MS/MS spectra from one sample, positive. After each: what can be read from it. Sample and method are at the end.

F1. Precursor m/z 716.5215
s (> 50 %) | 575.5014 [C37H67O4+]
m (15–50 %) | 716.5187 [precursor]	95.0853 [C7H11+]	184.0732 [C5H15NO4P+]	83.0852 [C6H11+]	97.1009 [C7H13+]	135.1166 [C10H15+]	121.1012	109.1010 [C8H13+]	280.2632 [C18H34NO+]	237.2205 [C16H29O+]
w (≤ 15 %) | 265.2521 [C18H33O+]	149.1325 [C11H17+]	123.1169 [C9H15+]
Interpretation: Composition C39H75NO8P+; not identified further. Class: Glycerophospholipids. Estimated probability 1.00. Observed at 16.2 min.

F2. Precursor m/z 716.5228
s (> 50 %) | 575.5027 [C37H67O4+]	716.5219 [precursor]
m (15–50 %) | 95.0855 [C7H11+]	81.0701 [C6H9+]	121.1012	83.0854 [C6H11+]	97.1015 [C7H13+]	109.1011 [C8H13+]	135.1170 [C10H15+]
w (≤ 15 %) | 265.2531 [C18H33O+]	237.2217 [C16H29O+]	280.2635 [C18H34NO+]	149.1329 [C11H17+]	111.1167 [C8H15+]
Interpretation: PE 34:2, C39H74NO8P, [M+H]+; phosphatidylethanolamine by its class-specific fragments. Observed at 16.7 min.

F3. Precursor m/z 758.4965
s (> 50 %) | 348.2534 [C21H34NO3+]
m (15–50 %) | 220.1693 [C14H22NO+]	758.4947 [precursor]
w (≤ 15 %) | 307.2278 [C19H31O3+]	289.2165 [C19H29O2+]	362.2695 [C22H36NO3+]	617.4756 [C38H65O6+]	740.4839 [C40H71NO9P+]	165.1273 [C11H17O+]	445.2486	95.0854 [C7H11+]	313.2740	121.1010	261.2210
Interpretation: Likely formula C40H72NO10P ([M+H]+, ion C40H73NO10P+). Class: Glycerophospholipids. Estimated probability 0.73. Observed at 17.1 min.
Chance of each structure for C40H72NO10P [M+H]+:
CCC=CCC=CCC=CCCCCCCCC(=O)NC(COP(=O)(O)OCC(O)COC(=O)CCCCCCCCCCCCCCC)C(=O)O 0.51
not listed 0.49

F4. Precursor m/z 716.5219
s (> 50 %) | 575.5026 [C37H67O4+]	716.5198 [precursor]
m (15–50 %) | 184.0734 [C5H15NO4P+]	95.0854 [C7H11+]	135.1165 [C10H15+]	83.0853 [C6H11+]	121.1011	97.1009 [C7H13+]	109.1010 [C8H13+]
w (≤ 15 %) | 237.2203	149.1330 [C11H17+]	280.2639 [C18H34NO+]	111.1167 [C8H15+]	69.0701 [C5H9+]
Interpretation: Composition C39H75NO8P+; not identified further. Class: Glycerophospholipids. Estimated probability 1.00. Observed at 16.2 min.

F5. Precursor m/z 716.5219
s (> 50 %) | 575.5018 [C37H67O4+]
m (15–50 %) | 716.5193 [precursor]	95.0850 [C7H11+]	135.1165 [C10H15+]	109.1011 [C8H13+]	83.0850 [C6H11+]	121.1010	97.1007 [C7H13+]
w (≤ 15 %) | 280.2635 [C18H34NO+]	237.2217 [C16H29O+]	149.1321 [C11H17+]	111.1169 [C8H15+]	69.0692 [C5H9+]	311.2562
Interpretation: Fragments are those of a phosphatidylethanolamine. Mass fits PE 34:2, C39H74NO8P, as [M+H]+. Observed at 17.3 min.

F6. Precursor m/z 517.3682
s (> 50 %) | 387.3044 [C21H43N2O2S+]
m (15–50 %) | 149.0748 [C5H13N2OS+]	499.3563 [C27H51N2O4S+]
w (≤ 15 %) | 132.0480 [C5H10NOS+]	102.0377 [C4H8NS+]	261.1283	95.0859 [C7H11+]	78.0368 [C2H8NS+]
Interpretation: Likely formula C27H52N2O5S ([M+H]+, ion C27H53N2O5S+). Class: Fatty Acyls. Estimated probability 0.91. Observed at 16.0 min.
Chance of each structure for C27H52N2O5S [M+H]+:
CCCCCCCCCCCCCCCC(=O)SCCNC(=O)CCNC(=O)C(O)C(C)(C)CO (in silico) 0.17
not listed 0.83

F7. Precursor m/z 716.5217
s (> 50 %) | 575.5032 [C37H67O4+]
m (15–50 %) | 716.5221 [precursor]	95.0857 [C7H11+]	81.0698 [C6H9+]	109.1014 [C8H13+]	97.1014 [C7H13+]	121.1015	135.1171 [C10H15+]
w (≤ 15 %) | 237.2219 [C16H29O+]	111.1172 [C8H15+]	280.2644 [C18H34NO+]	123.1169 [C9H15+]	149.1329 [C11H17+]	69.0699 [C5H9+]
Interpretation: [M+H]+ of PE 34:2, C39H74NO8P (rule-based lipid annotation). Observed at 16.7 min.

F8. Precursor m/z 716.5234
s (> 50 %) | 575.5027 [C37H67O4+]
m (15–50 %) | 716.5214 [precursor]	95.0854 [C7H11+]	109.1013 [C8H13+]	97.1016 [C7H13+]	81.0698 [C6H9+]	135.1167 [C10H15+]	121.1007
w (≤ 15 %) | 280.2633 [C18H34NO+]	237.2213 [C16H29O+]	265.2524 [C18H33O+]	69.0697 [C5H9+]	149.1320 [C11H17+]	311.2593 [C19H35O3+]
Interpretation: [M+H]+ of PE 34:2, C39H74NO8P (rule-based lipid annotation). Only the total of carbons and double bonds is known. Observed at 17.0 min.

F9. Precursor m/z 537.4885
s (> 50 %) | 251.2368 [C17H31O+]	269.2474 [C17H33O2+]
m (15–50 %) | 233.2266 [C17H29+]	135.1168 [C10H15+]
w (≤ 15 %) | 83.0854 [C6H11+]	97.1011 [C7H13+]	95.0856 [C7H11+]	121.1010	149.1322 [C11H17+]	109.1012 [C8H13+]	519.4763 [C34H63O3+]	163.1477 [C12H19+]	125.0961 [C8H13O+]	177.1641 [C13H21+]
Interpretation: Composition C34H65O4+; not identified further. Class: Fatty Acyls. Estimated probability 1.00. Observed at 16.3 min.

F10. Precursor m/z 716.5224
s (> 50 %) | 575.5032 [C37H67O4+]
m (15–50 %) | 716.5215 [precursor]	95.0855 [C7H11+]	83.0854 [C6H11+]	121.1011	81.0698 [C6H9+]	97.1013 [C7H13+]	135.1170 [C10H15+]	109.1014 [C8H13+]
w (≤ 15 %) | 237.2213 [C16H29O+]	280.2640 [C18H34NO+]	123.1170 [C9H15+]	111.1169 [C8H15+]	149.1327 [C11H17+]
Interpretation: phosphatidylethanolamine; PE 34:2; C39H74NO8P; [M+H]+. Sum composition; the individual chains are not resolved. Observed at 16.7 min.

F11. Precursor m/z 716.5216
s (> 50 %) | 575.5032 [C37H67O4+]	716.5216 [precursor]
m (15–50 %) | 95.0857 [C7H11+]	121.1014	81.0697 [C6H9+]	109.1011 [C8H13+]	97.1013 [C7H13+]	135.1173 [C10H15+]
w (≤ 15 %) | 280.2640 [C18H34NO+]	123.1174 [C9H15+]	237.2226	111.1172 [C8H15+]	69.0698 [C5H9+]	149.1325 [C11H17+]
Interpretation: [M+H]+ of PE 34:2, C39H74NO8P (rule-based lipid annotation). Observed at 17.0 min.

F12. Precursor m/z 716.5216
s (> 50 %) | 575.5035 [C37H67O4+]	716.5220 [precursor]
m (15–50 %) | 184.0742 [C5H15NO4P+]	95.0857 [C7H11+]	121.1014	109.1014 [C8H13+]	83.0856 [C6H11+]	97.1012 [C7H13+]
w (≤ 15 %) | 135.1170 [C10H15+]	237.2211 [C16H29O+]	280.2642 [C18H34NO+]	111.1170 [C8H15+]	265.2555	123.1175 [C9H15+]
Interpretation: Composition C39H75NO8P+; not identified further. Class: Glycerophospholipids. Estimated probability 1.00. Observed at 16.3 min.

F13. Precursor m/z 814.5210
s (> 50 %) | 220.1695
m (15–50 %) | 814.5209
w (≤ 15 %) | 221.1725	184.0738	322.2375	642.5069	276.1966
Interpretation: Not annotated. Observed at 17.2 min.

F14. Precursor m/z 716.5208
s (> 50 %) | 575.5025 [C37H67O4+]
m (15–50 %) | 716.5214 [precursor]	95.0856 [C7H11+]	109.1012 [C8H13+]	121.1013	81.0701 [C6H9+]	135.1167 [C10H15+]	97.1011 [C7H13+]
w (≤ 15 %) | 265.2528 [C18H33O+]	280.2646 [C18H34NO+]	237.2212 [C16H29O+]	123.1172 [C9H15+]	111.1167 [C8H15+]	149.1333 [C11H17+]
Interpretation: PE 34:2, C39H74NO8P, [M+H]+; phosphatidylethanolamine by its class-specific fragments. Only the total of carbons and double bonds is known. Observed at 17.0 min.

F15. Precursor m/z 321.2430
s (> 50 %) | 165.1275 [C11H17O+]	321.2424 [precursor]
m (15–50 %) | 109.0651 [C7H9O+]
w (≤ 15 %) | 95.0492 [C6H7O+]	120.0805
Interpretation: Composition C20H33O3+; not identified further. Estimated probability 0.99. Observed at 16.6 min.
Chance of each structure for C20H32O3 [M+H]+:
methyl (E)-9-(3-methyl-5-pentylfuran-2-yl)non-8-enoate, CCCCCc1cc(C)c(C=CCCCCCCC(=O)OC)o1 0.35
6-Oxocativic acid, CC1=CC(=O)C2C(C)(C)CCCC2(C)C1CCC(C)CC(=O)O 0.06
not listed 0.59

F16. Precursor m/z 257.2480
s (> 50 %) | 257.2475 [precursor]
m (15–50 %) | 85.1009 [C6H13+]	103.0751 [C5H11O2+]
w (≤ 15 %) | 95.0857 [C7H11+]	71.0855 [C5H11+]	81.0701 [C6H9+]	125.0966 [C8H13O+]	109.1011 [C8H13+]
Interpretation: Likely formula C16H32O2 ([M+H]+, ion C16H33O2+). Class: Fatty Acyls. Estimated probability 0.96. Observed at 16.6 min.
Chance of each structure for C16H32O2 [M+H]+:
Tetradecyl acetate, CCCCCCCCCCCCCCOC(C)=O 0.29
Ethyl myristate, CCCCCCCCCCCCCC(=O)OCC 0.05
not listed 0.66

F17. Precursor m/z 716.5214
s (> 50 %) | 575.5029 [C37H67O4+]
m (15–50 %) | 716.5209 [precursor]	95.0856 [C7H11+]	83.0857 [C6H11+]	121.1014	109.1016 [C8H13+]	97.1013 [C7H13+]
w (≤ 15 %) | 135.1174 [C10H15+]	237.2223 [C16H29O+]	280.2644 [C18H34NO+]	123.1169 [C9H15+]	265.2534 [C18H33O+]	149.1328 [C11H17+]	111.1169 [C8H15+]
Interpretation: Composition C39H75NO8P+; not identified further. Estimated probability 1.00. Observed at 16.5 min.

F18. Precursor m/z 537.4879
s (> 50 %) | 251.2371 [C17H31O+]	269.2476 [C17H33O2+]
m (15–50 %) | 233.2264 [C17H29+]
w (≤ 15 %) | 97.1015 [C7H13+]	95.0853 [C7H11+]	121.1014	135.1171 [C10H15+]	149.1326 [C11H17+]	83.0853 [C6H11+]	109.1010 [C8H13+]	111.1169 [C8H15+]	519.4753 [C34H63O3+]	163.1485 [C12H19+]	139.1119 [C9H15O+]
Interpretation: Composition C34H65O4+; not identified further. Class: Fatty Acyls. Estimated probability 1.00. Observed at 16.4 min.

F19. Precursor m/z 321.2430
s (> 50 %) | 321.2426 [precursor]	109.0647 [C7H9O+]
m (15–50 %) | 165.1275 [C11H17O+]
w (≤ 15 %) | 289.2165 [C19H29O2+]	95.0854 [C7H11+]	81.0698 [C6H9+]	93.0697 [C7H9+]	265.1805 [C16H25O3+]	105.0697 [C8H9+]	107.0853 [C8H11+]	119.0855 [C9H11+]	121.0646 [C8H9O+]	123.0803 [C8H11O+]	97.0648 [C6H9O+]
Interpretation: Likely formula C20H32O3 ([M+H]+, ion C20H33O3+). Estimated probability 0.83. Observed at 16.7 min.

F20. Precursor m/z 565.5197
s (> 50 %) | 265.2530 [C18H33O+]	283.2634 [C18H35O2+]
m (15–50 %) | 95.0854 [C7H11+]	247.2419 [C18H31+]	97.1010 [C7H13+]	135.1169 [C10H15+]
w (≤ 15 %) | 81.0698 [C6H9+]	109.1012 [C8H13+]	121.1010	149.1328 [C11H17+]	111.1167 [C8H15+]	163.1487 [C12H19+]	563.5023	153.1272 [C10H17O+]
Interpretation: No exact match. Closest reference: DG 36:2 ([M+H]+ 621.5453), shifted by -56.0262 (-C3H4O). Likely C36H68O4, observed as [M+H]+. The formula is firmer than the structure. Observed at 17.1 min.

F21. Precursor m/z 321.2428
s (> 50 %) | 165.1275 [C11H17O+]	321.2425 [precursor]
m (15–50 %) | 109.0647 [C7H9O+]
w (≤ 15 %) | 95.0497 [C6H7O+]	120.0806	81.0695	93.0698
Interpretation: Composition C20H33O3+; not identified further. Estimated probability 0.99. Observed at 16.6 min.
Chance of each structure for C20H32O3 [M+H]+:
methyl (E)-9-(3-methyl-5-pentylfuran-2-yl)non-8-enoate, CCCCCc1cc(C)c(C=CCCCCCCC(=O)OC)o1 0.35
6-Oxocativic acid, CC1=CC(=O)C2C(C)(C)CCCC2(C)C1CCC(C)CC(=O)O 0.06
not listed 0.59

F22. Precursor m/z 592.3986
s (> 50 %) | 451.3782 [C28H51O4+]
m (15–50 %) | 141.1274 [C9H17O+]
w (≤ 15 %) | 592.3961 [precursor]	81.0696 [C6H9+]	95.0859 [C7H11+]	123.1165 [C9H15+]	109.1015
Interpretation: phosphatidylethanolamine; PE 25:1; C30H58NO8P; [M+H]+. Sum composition; the individual chains are not resolved. Observed at 16.3 min.

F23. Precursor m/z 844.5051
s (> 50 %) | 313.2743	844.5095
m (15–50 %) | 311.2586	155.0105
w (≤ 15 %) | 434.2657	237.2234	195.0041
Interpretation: No confident match or formula. Observed at 17.2 min.

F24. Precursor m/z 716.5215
s (> 50 %) | 575.5023 [C37H67O4+]
m (15–50 %) | 716.5196 [precursor]	95.0855 [C7H11+]	97.1011 [C7H13+]	121.1009	83.0852 [C6H11+]
w (≤ 15 %) | 109.1012 [C8H13+]	135.1166 [C10H15+]	280.2635 [C18H34NO+]	237.2218 [C16H29O+]	265.2528 [C18H33O+]	149.1323 [C11H17+]	111.1169 [C8H15+]	137.1329 [C10H17+]
Interpretation: Fragments are those of a phosphatidylethanolamine. Mass fits PE 34:2, C39H74NO8P, as [M+H]+. Only the total of carbons and double bonds is known. Observed at 16.0 min.

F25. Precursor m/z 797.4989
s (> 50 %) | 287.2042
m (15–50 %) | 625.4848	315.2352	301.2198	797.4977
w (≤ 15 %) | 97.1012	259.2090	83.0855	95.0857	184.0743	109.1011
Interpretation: Unassigned. Observed at 16.4 min.

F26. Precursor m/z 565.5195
s (> 50 %) | 265.2524 [C18H33O+]	283.2632 [C18H35O2+]
m (15–50 %) | 247.2425 [C18H31+]	95.0854 [C7H11+]	97.1009 [C7H13+]	83.0852 [C6H11+]
w (≤ 15 %) | 135.1166 [C10H15+]	121.1014	149.1325 [C11H17+]	109.1009 [C8H13+]	163.1482 [C12H19+]	85.1010 [C6H13+]	111.1167 [C8H15+]	547.5097 [C36H67O3+]
Interpretation: Level 3: related to DG 36:2, with -C3H4O (-56.0262 Da). Formula C36H68O4, [M+H]+. The formula is firmer than the structure. Observed at 17.1 min.

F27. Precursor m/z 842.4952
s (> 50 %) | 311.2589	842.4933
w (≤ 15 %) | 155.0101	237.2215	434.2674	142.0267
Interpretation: No confident match or formula. Observed at 16.8 min.

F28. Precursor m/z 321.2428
s (> 50 %) | 321.2421 [precursor]
m (15–50 %) | 109.0647 [C7H9O+]
w (≤ 15 %) | 165.1272 [C11H17O+]	289.2160	95.0854 [C7H11+]	81.0696 [C6H9+]	93.0697 [C7H9+]	265.1798 [C16H25O3+]	105.0699 [C8H9+]	107.0855 [C8H11+]	97.0645 [C6H9O+]	123.0803 [C8H11O+]	119.0854 [C9H11+]	121.0647 [C8H9O+]
Interpretation: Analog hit: 1-Naphthalenepentanoic acid, decahydro-2-hydroxy-beta,2,5,5,8a-pentamethyl-, (betaS,1R,2R,8aS)- | CC(CCC1C(C)(O)CCC2C(C)(C)CCCC21C)CC(=O)O | [M+H-H2O]+ | delta +13.9793 | +O -H2. That gives C20H33O3+. The scaffold is a hypothesis. Observed at 16.7 min.

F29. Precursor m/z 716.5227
s (> 50 %) | 575.5033 [C37H67O4+]	716.5222 [precursor]
m (15–50 %) | 95.0855 [C7H11+]	97.1012 [C7H13+]	121.1013	81.0698 [C6H9+]	135.1170 [C10H15+]
w (≤ 15 %) | 109.1012 [C8H13+]	184.0739 [C5H15NO4P+]	237.2222 [C16H29O+]	111.1171 [C8H15+]	265.2528 [C18H33O+]	123.1169 [C9H15+]	149.1337
Interpretation: Composition C39H75NO8P+; not identified further. Class: Glycerophospholipids. Estimated probability 1.00. Observed at 16.5 min.

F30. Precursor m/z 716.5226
s (> 50 %) | 575.5030 [C37H67O4+]
m (15–50 %) | 716.5219 [precursor]	95.0856 [C7H11+]	109.1013 [C8H13+]	97.1013 [C7H13+]
w (≤ 15 %) | 135.1168 [C10H15+]	81.0700 [C6H9+]	121.1015	280.2642 [C18H34NO+]	237.2220 [C16H29O+]	265.2529 [C18H33O+]	149.1327 [C11H17+]	123.1171 [C9H15+]	69.0695 [C5H9+]
Interpretation: PE 34:2, C39H74NO8P, [M+H]+; phosphatidylethanolamine by its class-specific fragments. Observed at 17.2 min.

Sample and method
Organism or sample type: Vibrio
MS platform: impact II
Preparation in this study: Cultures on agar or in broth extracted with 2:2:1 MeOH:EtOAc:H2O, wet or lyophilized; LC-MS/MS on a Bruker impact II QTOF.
Run details: medium: agar; strain: Of5-H9; extract: Lyophilized
Dataset: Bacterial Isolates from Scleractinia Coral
